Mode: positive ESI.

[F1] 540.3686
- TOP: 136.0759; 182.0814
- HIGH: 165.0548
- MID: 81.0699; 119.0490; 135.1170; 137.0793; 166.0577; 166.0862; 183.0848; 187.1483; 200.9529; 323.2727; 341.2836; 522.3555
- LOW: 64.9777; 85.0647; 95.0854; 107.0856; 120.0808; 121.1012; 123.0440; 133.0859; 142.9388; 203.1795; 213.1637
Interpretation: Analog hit: Tyr-CDCA | CC(CCC(=O)NC(Cc1ccc(O)cc1)C(=O)O)C1CCC2C3C(O)CC4CC(O)CCC4(C)C3CCC12C | [M+H-H2O]+ | delta +2.0157 | +H2. That gives C33H50NO5+. Most simply two more hydrogens (a reduced form), position undetermined. The link is tentative. Retention time: 5.2 min.
Fragment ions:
- 81.0699: C6H9+
- 85.0647: C5H9O+
- 95.0854: C7H11+
- 107.0856: C8H11+
- 119.0490: C8H7O+
- 121.1012: C9H13+
- 123.0440: C7H7O2+
- 135.1170: C10H15+
- 136.0759: C8H10NO+
- 165.0548: C9H9O3+
- 182.0814: C9H12NO3+
- 187.1483: C14H19+
- 203.1795: C15H23+
- 213.1637: C16H21+
- 323.2727: C24H35+
- 341.2836: C24H37O+

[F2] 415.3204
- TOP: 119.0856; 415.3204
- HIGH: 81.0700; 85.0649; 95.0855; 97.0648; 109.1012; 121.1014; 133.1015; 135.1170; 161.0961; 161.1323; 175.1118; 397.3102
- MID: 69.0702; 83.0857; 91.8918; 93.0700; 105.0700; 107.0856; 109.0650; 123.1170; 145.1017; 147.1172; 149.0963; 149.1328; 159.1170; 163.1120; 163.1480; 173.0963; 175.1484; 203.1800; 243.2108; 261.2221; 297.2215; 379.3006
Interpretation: Composition C27H43O3+; not identified further. Confidence 1.00. Retention time: 5.3 min.
Fragment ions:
- 69.0702: C5H9+
- 81.0700: C6H9+
- 83.0857: C6H11+
- 85.0649: C5H9O+
- 93.0700: C7H9+
- 95.0855: C7H11+
- 97.0648: C6H9O+
- 105.0700: C8H9+
- 107.0856: C8H11+
- 109.0650: C7H9O+
- 109.1012: C8H13+
- 119.0856: C9H11+
- 121.1014: C9H13+
- 123.1170: C9H15+
- 133.1015: C10H13+
- 135.1170: C10H15+
- 145.1017: C11H13+
- 147.1172: C11H15+
- 149.0963: C10H13O+
- 149.1328: C11H17+
- 159.1170: C12H15+
- 161.0961: C11H13O+
- 161.1323: C12H17+
- 163.1120: C11H15O+
- 163.1480: C12H19+
- 173.0963: C12H13O+
- 175.1118: C12H15O+
- 175.1484: C13H19+
- 203.1800: C15H23+
- 243.2108: C18H27+
- 261.2221: C18H29O+
- 297.2215: C21H29O+
- 379.3006: C27H39O+ (loss of 2 H2O)
- 397.3102: C27H41O2+ (loss of H2O)
- 415.3204: C27H43O3+ (precursor)

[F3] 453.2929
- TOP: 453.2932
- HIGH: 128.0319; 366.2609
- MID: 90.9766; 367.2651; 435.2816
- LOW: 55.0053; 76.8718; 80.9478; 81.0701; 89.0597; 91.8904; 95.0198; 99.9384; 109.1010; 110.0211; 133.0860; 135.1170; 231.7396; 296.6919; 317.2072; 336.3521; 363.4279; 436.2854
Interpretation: C22H42N2NaO6+; most likely C22H42N2O6 as [M+Na]+. No structure assigned. Likely class: Carboxylic acids and derivatives. Confidence 0.92. Retention time: 5.4 min.
Candidates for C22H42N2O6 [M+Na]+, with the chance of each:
- N-3-hydroxy-13-methyl-hexadecanoyl glycyl-serine, CC(C)CCCCCCCCCCCC(O)CC(=O)NCC(=O)NC(CO)C(=O)O, p=0.30
- CCCCCCCCCCCCCCC(O)CC(=O)NCC(=O)NC(CO)C(=O)O (in silico), p=0.05
- not listed, p=0.65
Fragment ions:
- 81.0701: C6H9+
- 109.1010: C8H13+
- 110.0211: C3H5NNaO2+
- 128.0319: C3H7NNaO3+
- 135.1170: C10H15+
- 317.2072: C15H29N2O5+
- 366.2609: C19H37NNaO4+ (loss of C3H5NO2)
- 453.2932: C22H42N2NaO6+ (precursor)

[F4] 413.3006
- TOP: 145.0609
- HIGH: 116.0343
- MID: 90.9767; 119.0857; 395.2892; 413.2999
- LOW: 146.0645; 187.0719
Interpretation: Ion formula probably C22H41N2O5+. Another ion of the same compound would help confirm this. Confidence 0.87. Retention time: 5.4 min.
Fragment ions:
- 116.0343: C4H6NO3+
- 119.0857: C9H11+
- 145.0609: C5H9N2O3+
- 413.2999: C22H41N2O5+ (precursor)

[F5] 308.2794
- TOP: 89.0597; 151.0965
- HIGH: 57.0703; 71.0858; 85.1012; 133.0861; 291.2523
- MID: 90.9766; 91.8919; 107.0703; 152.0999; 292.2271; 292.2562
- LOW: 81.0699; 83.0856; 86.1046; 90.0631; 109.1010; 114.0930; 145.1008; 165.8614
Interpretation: C16H38NO4+; most likely C16H34O4 as [M+NH4]+. No structure assigned. Likely class: Organooxygen compounds. Confidence 0.97. Retention time: 5.4 min.
Candidates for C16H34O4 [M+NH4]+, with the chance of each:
- 2-[2-(2-decoxyethoxy)ethoxy]ethanol, CCCCCCCCCCOCCOCCOCCO, p=0.49
- 2-[2-[2-(8-methylnonoxy)ethoxy]ethoxy]ethanol, CC(C)CCCCCCCOCCOCCOCCO, p=0.14
- 2-[2-[2-(3-methylnonoxy)ethoxy]ethoxy]ethanol, CCCCCCC(C)CCOCCOCCOCCO, p=0.06
- 2-[2-[2-(7-methylnonoxy)ethoxy]ethoxy]ethanol, CCC(C)CCCCCCOCCOCCOCCO, p=0.04
- not listed, p=0.27
Fragment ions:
- 57.0703: C4H9+
- 71.0858: C5H11+
- 85.1012: C6H13+
- 107.0703: C4H11O3+
- 151.0965: C6H15O4+
- 291.2523: C16H35O4+ (loss of NH3)

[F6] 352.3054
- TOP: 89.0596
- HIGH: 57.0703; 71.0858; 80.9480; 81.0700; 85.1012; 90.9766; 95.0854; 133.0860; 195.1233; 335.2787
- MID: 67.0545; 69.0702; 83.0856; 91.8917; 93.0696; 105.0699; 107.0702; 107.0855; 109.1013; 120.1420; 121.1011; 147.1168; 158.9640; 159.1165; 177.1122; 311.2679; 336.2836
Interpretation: C18H42NO5+; most likely C18H38O5 as [M+NH4]+. No structure assigned. Likely class: Organooxygen compounds. Confidence 0.97. Retention time: 5.4 min.
Candidates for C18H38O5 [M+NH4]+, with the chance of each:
- 2-[2-[2-(2-decoxyethoxy)ethoxy]ethoxy]ethanol, CCCCCCCCCCOCCOCCOCCOCCO, p=0.44
- 2-[2-[2-[2-(8-methylnonoxy)ethoxy]ethoxy]ethoxy]ethanol, CC(C)CCCCCCCOCCOCCOCCOCCO, p=0.04
- not listed, p=0.52
Fragment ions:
- 57.0703: C4H9+
- 67.0545: C5H7+
- 69.0702: C5H9+
- 71.0858: C5H11+
- 81.0700: C6H9+
- 83.0856: C6H11+
- 85.1012: C6H13+
- 93.0696: C7H9+
- 95.0854: C7H11+
- 105.0699: C8H9+
- 107.0702: C4H11O3+
- 107.0855: C8H11+
- 109.1013: C8H13+
- 121.1011: C9H13+
- 147.1168: C11H15+
- 159.1165: C12H15+
- 195.1233: C8H19O5+
- 335.2787: C18H39O5+ (loss of NH3)

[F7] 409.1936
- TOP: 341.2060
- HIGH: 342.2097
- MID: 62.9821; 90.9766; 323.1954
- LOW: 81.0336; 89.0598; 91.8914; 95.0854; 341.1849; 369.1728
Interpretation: No confident match or formula. Retention time: 5.4 min.

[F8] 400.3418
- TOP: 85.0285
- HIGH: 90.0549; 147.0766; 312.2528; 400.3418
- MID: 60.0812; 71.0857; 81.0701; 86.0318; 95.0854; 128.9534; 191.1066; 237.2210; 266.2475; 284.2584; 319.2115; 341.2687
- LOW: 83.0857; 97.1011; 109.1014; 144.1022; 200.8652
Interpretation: acylcarnitine; CAR 16:0; C23H45NO4; [M+H]+. Retention time: 5.4 min.
Fragment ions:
- 60.0812: C3H10N+
- 71.0857: C5H11+
- 81.0701: C6H9+
- 85.0285: C4H5O2+
- 90.0549: C3H8NO2+
- 95.0854: C7H11+
- 191.1066: C12H15O2+
- 237.2210: C16H29O+
- 266.2475: C17H32NO+
- 284.2584: C17H34NO2+
- 312.2528: C18H34NO3+ (loss of C5H12O)
- 341.2687: C20H37O4+ (loss of C3H9N)
- 400.3418: C23H46NO4+ (precursor)

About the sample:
Species: Homo sapiens
MS platform: Q Exactive
Study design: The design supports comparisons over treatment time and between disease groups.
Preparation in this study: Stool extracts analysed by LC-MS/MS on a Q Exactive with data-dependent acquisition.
Material: feces
Clinical group: inflammatory bowel disease
Time: week 14
Title: Untargeted Metabolomics Samples UCSD
Tags: untargeted metabolomics, LCMS
Accession: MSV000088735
